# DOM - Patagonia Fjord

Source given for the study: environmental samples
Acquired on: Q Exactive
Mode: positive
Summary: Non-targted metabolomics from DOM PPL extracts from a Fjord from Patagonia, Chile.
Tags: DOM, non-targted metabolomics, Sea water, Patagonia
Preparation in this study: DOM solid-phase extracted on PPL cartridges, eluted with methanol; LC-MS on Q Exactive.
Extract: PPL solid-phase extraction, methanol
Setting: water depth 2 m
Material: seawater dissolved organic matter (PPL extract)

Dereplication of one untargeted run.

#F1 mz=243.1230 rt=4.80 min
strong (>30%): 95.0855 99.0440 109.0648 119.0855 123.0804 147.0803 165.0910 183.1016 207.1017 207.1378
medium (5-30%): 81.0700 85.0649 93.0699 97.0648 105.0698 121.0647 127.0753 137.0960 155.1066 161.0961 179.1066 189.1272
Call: C12H19O5+; most likely C12H18O5 as [M+H]+. No structure assigned. Confidence 0.80.

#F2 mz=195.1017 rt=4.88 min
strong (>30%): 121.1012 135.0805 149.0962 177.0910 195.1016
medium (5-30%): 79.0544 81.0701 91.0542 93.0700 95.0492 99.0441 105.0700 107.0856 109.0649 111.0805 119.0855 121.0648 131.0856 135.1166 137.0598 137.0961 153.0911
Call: Main product ions: 177.0910 C11H13O2+, 107.0856 C8H11+. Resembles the [M+H]+ spectrum of Terrecyclic Acid (C=C1C(=O)CC2C3CCC(C(=O)O)C12CC3(C)C, m/z 249.1485); the precursor differs by -C4H6. So [M+H]+ of C11H14O3. Treat the relationship as a lead only.

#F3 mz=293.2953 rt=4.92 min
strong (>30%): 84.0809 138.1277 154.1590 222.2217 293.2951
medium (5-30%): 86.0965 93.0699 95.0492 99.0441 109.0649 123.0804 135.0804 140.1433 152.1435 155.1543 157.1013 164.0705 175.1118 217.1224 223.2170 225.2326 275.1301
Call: Ion formula C19H37N2+; adduct and structure open. Confidence 1.00.

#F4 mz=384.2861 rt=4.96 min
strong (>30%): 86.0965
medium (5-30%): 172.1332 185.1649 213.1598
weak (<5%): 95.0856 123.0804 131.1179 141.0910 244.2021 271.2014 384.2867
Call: C20H38N3O4+; most likely C20H37N3O4 as [M+H]+. No structure assigned. Class: Carboxylic acids and derivatives. Confidence 0.97.
Structure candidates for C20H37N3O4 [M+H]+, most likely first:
- 0.13 CNC(C(=O)NC(C(=O)N(C)C(C=C(C)C(=O)O)C(C)C)C(C)C)C(C)C (in silico)
- 0.87 none of these

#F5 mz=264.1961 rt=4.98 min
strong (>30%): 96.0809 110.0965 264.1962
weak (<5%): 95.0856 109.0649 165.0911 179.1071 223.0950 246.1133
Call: Ion formula C16H26NO2+; adduct and structure open. Confidence 0.99.

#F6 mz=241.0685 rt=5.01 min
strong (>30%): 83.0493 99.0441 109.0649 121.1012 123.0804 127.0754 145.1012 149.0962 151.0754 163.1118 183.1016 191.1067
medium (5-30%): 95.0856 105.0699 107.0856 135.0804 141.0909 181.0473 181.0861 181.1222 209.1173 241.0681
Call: Fragment formulas: 127.0754 C7H11O2+, 109.0649 C7H9O+, 99.0441 C5H7O2+. C9H14NaO6+; most likely C9H14O6 as [M+Na]+. No structure assigned. Confidence 0.98.
Structure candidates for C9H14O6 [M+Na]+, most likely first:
- 0.19 triacetin, CC(=O)OCC(COC(C)=O)OC(C)=O
- 0.08 1,1-diacetyloxypropan-2-yl acetate, CC(=O)OC(C)C(OC(C)=O)OC(C)=O
- 0.73 none of these

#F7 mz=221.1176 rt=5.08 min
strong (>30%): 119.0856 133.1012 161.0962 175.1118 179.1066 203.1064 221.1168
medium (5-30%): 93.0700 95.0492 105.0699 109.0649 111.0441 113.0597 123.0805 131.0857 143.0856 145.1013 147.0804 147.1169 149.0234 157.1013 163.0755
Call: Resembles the [M+H-H2O]+ spectrum of artemisinin (CC1CCC2C(C)C(=O)OC3OC4(C)CCC1C32OO4, m/z 265.1434); the precursor differs by -C2H4O. Ion formula C13H17O3+. The scaffold is a hypothesis.

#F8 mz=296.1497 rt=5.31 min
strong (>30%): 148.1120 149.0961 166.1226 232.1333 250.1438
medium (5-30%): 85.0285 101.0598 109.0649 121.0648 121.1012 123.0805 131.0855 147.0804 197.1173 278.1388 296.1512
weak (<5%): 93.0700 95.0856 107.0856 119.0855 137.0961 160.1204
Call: Fragments: 250.1438 C14H20NO3+, 232.1333 C14H18NO2+, 166.1226 C10H16NO+, 148.1120 C10H14N+. C15H22NO5+; most likely C15H21NO5 as [M+H]+. No structure assigned. Confidence 0.82.
Structure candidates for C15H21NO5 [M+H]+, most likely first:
- 0.10 CC(NC(CCC(=O)O)C(=O)O)=C1C(=O)CC2C1C2(C)C (in silico)
- 0.90 none of these

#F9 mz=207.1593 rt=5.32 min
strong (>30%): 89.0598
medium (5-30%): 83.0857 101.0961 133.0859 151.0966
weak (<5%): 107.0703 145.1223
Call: Assigned ions: 101.0961 C6H13O+, 89.0598 C4H9O2+. Ion formula C10H23O4+; adduct and structure open. Class: Organooxygen compounds. Confidence 1.00.

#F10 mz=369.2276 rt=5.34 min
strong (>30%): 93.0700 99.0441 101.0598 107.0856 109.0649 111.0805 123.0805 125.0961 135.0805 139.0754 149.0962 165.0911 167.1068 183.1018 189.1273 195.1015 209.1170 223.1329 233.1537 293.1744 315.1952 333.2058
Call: Ion formula C20H33O6+; adduct and structure open. Confidence 0.97.

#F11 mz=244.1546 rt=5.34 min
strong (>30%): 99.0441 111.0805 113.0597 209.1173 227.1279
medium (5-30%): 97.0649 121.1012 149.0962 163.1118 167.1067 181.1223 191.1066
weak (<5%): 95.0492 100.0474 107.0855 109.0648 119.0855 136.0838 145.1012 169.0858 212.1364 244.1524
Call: Assigned ions: 227.1279 C12H19O4+, 209.1173 C12H17O3+, 111.0805 C7H11O+, 99.0441 C5H7O2+. Ion formula C12H22NO4+; adduct and structure open. Confidence 1.00.

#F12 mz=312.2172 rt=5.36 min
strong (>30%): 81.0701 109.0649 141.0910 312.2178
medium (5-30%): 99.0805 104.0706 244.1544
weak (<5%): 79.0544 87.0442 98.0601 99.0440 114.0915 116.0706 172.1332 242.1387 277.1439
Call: Ion formula C17H30NO4+; adduct and structure open. Confidence 1.00.
